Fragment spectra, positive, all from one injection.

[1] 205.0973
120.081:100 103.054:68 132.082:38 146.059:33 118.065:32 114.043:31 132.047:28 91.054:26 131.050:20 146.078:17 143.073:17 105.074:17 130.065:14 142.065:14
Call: Composition C11H13N2O2+; not identified further. Elutes at 2.3 min.
Assigned peaks: 91.054 C7H7+ (C4H6N2O2 lost); 103.054 C8H7+ (C3H6N2O2 lost); 118.065 C8H8N+ (C3H5NO2 lost); 120.081 C8H10N+ (C3H3NO2 lost); 130.065 C9H8N+ (C2H5NO2 lost); 131.050 C9H7O+ (C2H6N2O lost); 132.082 C9H10N+ (C2H3NO2 lost); 142.065 C10H8N+ (CH5NO2 lost); 146.059 C9H8NO+ (C2H5NO lost)

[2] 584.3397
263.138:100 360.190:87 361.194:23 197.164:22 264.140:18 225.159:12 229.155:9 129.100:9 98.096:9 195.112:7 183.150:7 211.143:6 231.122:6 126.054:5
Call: Ion C31H46N5O6+, likely [M+H]+ of C31H45N5O6; structure open. Likely class: Polypeptides. Elutes at 4.5 min.
Assigned peaks: 98.096 C6H12N+; 126.054 C6H8NO2+; 183.150 C10H19N2O+; 195.112 C10H15N2O2+; 197.164 C11H21N2O+; 225.159 C12H21N2O2+; 229.155 C11H21N2O3+

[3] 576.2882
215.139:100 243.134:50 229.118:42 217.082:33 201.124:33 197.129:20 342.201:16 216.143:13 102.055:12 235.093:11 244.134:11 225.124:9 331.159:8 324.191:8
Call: Ion C24H42N5O11+, likely [M+H]+ of C24H41N5O11; structure open. Likely class: Polypeptides. Elutes at 2.3 min.
Assigned peaks: 102.055 C4H8NO2+; 197.129 C10H17N2O2+; 201.124 C9H17N2O3+; 215.139 C10H19N2O3+; 217.082 C8H13N2O5+; 225.124 C11H17N2O3+; 229.118 C10H17N2O4+; 235.093 C8H15N2O6+; 243.134 C11H19N2O4+; 244.134 C15H18NO2+

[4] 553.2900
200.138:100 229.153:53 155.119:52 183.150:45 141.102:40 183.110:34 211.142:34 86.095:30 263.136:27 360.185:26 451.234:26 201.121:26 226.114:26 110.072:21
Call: Best formula C30H35F3N6O as [M+H]+; not identified further. Elutes at 4.4 min.
Assigned peaks: 86.095 C5H12N+; 141.102 C7H13N2O+; 155.119 C8H15N2O+; 183.110 C7H14F3N2+; 183.150 C10H19N2O+; 200.138 C7H17F3N3+; 211.142 C9H18F3N2+

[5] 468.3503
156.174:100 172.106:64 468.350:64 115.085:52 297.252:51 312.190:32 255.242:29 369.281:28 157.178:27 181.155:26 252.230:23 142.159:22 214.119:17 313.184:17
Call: Ion C24H46N5O4+, likely [M+H]+ of C24H45N5O4; structure open. Likely class: Carboxylic acids and derivatives. Elutes at 4.9 min.
Assigned peaks: 142.159 C9H20N+; 156.174 C10H22N+; 172.106 C7H14N3O2+; 214.119 C9H16N3O3+; 252.230 C16H30NO+; 255.242 C15H31N2O+; 297.252 C17H33N2O2+ (C7H13N3O2 lost); 312.190 C15H26N3O4+ (C9H20N2 lost); 313.184 C14H25N4O4+ (C10H21N lost); 468.350 C24H46N5O4+ precursor

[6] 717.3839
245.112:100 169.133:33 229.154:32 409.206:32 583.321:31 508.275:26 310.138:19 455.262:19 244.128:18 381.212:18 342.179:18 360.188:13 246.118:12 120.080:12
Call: Unknown. Elutes at 4.5 min.

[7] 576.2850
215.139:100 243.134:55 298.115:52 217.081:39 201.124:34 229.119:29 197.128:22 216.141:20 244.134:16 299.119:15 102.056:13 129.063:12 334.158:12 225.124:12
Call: Ion C24H42N5O11+, likely [M+H]+ of C24H41N5O11; structure open. Likely class: Polypeptides. Elutes at 1.9 min.
Assigned peaks: 102.056 C4H8NO2+; 197.128 C10H17N2O2+; 201.124 C9H17N2O3+; 215.139 C10H19N2O3+; 225.124 C11H17N2O3+; 229.119 C10H17N2O4+; 243.134 C11H19N2O4+; 244.134 C15H18NO2+

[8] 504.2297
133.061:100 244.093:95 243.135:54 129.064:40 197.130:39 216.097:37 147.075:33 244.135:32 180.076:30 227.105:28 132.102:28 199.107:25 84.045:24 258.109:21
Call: Ion C20H34N5O10+, likely [M+H]+ of C20H33N5O10; structure open. Elutes at 2.3 min.
Assigned peaks: 84.045 C4H6NO+; 132.102 C6H14NO2+; 133.061 C4H9N2O3+; 180.076 C8H10N3O2+; 197.130 C10H17N2O2+; 199.107 C9H15N2O3+; 216.097 C8H14N3O4+; 244.093 C9H14N3O5+; 244.135 C15H18NO2+; 258.109 C10H16N3O5+

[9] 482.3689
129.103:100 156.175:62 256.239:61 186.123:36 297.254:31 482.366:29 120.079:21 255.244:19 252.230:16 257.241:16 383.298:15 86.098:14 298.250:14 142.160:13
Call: Ion C25H48N5O4+, likely [M+H]+ of C25H47N5O4; structure open. Likely class: Carboxylic acids and derivatives. Elutes at 5.0 min.
Assigned peaks: 86.098 C5H12N+; 120.079 C8H10N+; 129.103 C6H13N2O+; 142.160 C9H20N+; 156.175 C10H22N+; 186.123 C8H16N3O2+; 252.230 C16H30NO+; 255.244 C15H31N2O+; 256.239 C14H30N3O+; 298.250 C16H32N3O2+ (C9H16N2O2 lost); 383.298 C20H39N4O3+ (C5H9NO lost); 482.366 C25H48N5O4+ precursor
Candidates for C25H47N5O4 [M+H]+, with the chance of each: CCCCCCCCCC1CC(=O)NCC(=O)NC(CCCCN)C(=O)NC(C(C)C)C(=O)N1: 0.10; CC(C)CCCCCCC1CC(=O)NCC(=O)NC(CCCCN)C(=O)NC(C(C)C)C(=O)N1 (in silico): 0.03; something else: 0.87

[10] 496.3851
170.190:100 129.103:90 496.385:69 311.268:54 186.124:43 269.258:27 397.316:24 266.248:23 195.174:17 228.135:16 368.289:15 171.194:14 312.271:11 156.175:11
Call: Ion C26H50N5O4+, likely [M+H]+ of C26H49N5O4; structure open. Likely class: Carboxylic acids and derivatives. Elutes at 5.2 min.
Assigned peaks: 129.103 C6H13N2O+; 156.175 C10H22N+; 170.190 C11H24N+; 186.124 C8H16N3O2+; 195.174 C13H23O+; 228.135 C10H18N3O3+; 266.248 C17H32NO+; 269.258 C16H33N2O+; 311.268 C18H35N2O2+ (C8H15N3O2 lost); 368.289 C20H38N3O3+ (C6H12N2O lost); 397.316 C21H41N4O3+ (C5H9NO lost); 496.385 C26H50N5O4+ precursor

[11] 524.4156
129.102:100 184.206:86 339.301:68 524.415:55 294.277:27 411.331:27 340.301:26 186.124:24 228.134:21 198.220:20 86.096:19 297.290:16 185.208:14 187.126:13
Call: Ion C28H54N5O4+, likely [M+H]+ of C28H53N5O4; structure open. Likely class: Carboxylic acids and derivatives. Elutes at 5.7 min.
Assigned peaks: 86.096 C5H12N+; 129.102 C6H13N2O+; 184.206 C12H26N+; 186.124 C8H16N3O2+; 198.220 C13H28N+; 228.134 C10H18N3O3+; 294.277 C19H36NO+; 297.290 C18H37N2O+; 339.301 C20H39N2O2+ (C8H15N3O2 lost); 411.331 C22H43N4O3+ (C6H11NO lost); 524.415 C28H54N5O4+ precursor
Candidates for C28H53N5O4 [M+H]+, with the chance of each: CCCCCCCCCCCC1CC(=O)NCC(=O)NC(CCCCN)C(=O)NC(C(C)CC)C(=O)N1: 0.04; CCCCCCCCCCCC1CC(=O)NCC(=O)NC(CCCCN)C(=O)NC(CC(C)C)C(=O)N1: 0.03; CCC(C)C1NC(=O)C(CCCCN)NC(=O)CNC(=O)CC(CCCCCCCCC(C)C)NC1=O (in silico): 0.03; something else: 0.90

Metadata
Source given for the study: environmental samples
Mass spectrometer: maXis
Study design: Bacteria isolated from several cave sites were profiled by untargeted LC-MS/MS metabolomics. Samples were run on multi-well plates together with blank and wash runs.
Preparation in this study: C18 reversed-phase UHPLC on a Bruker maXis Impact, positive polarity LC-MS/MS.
Setting: cave
Material: bacterial isolate
Project: Cave Bacteria Metabolic Profiling
Keywords: Cave Bacteria
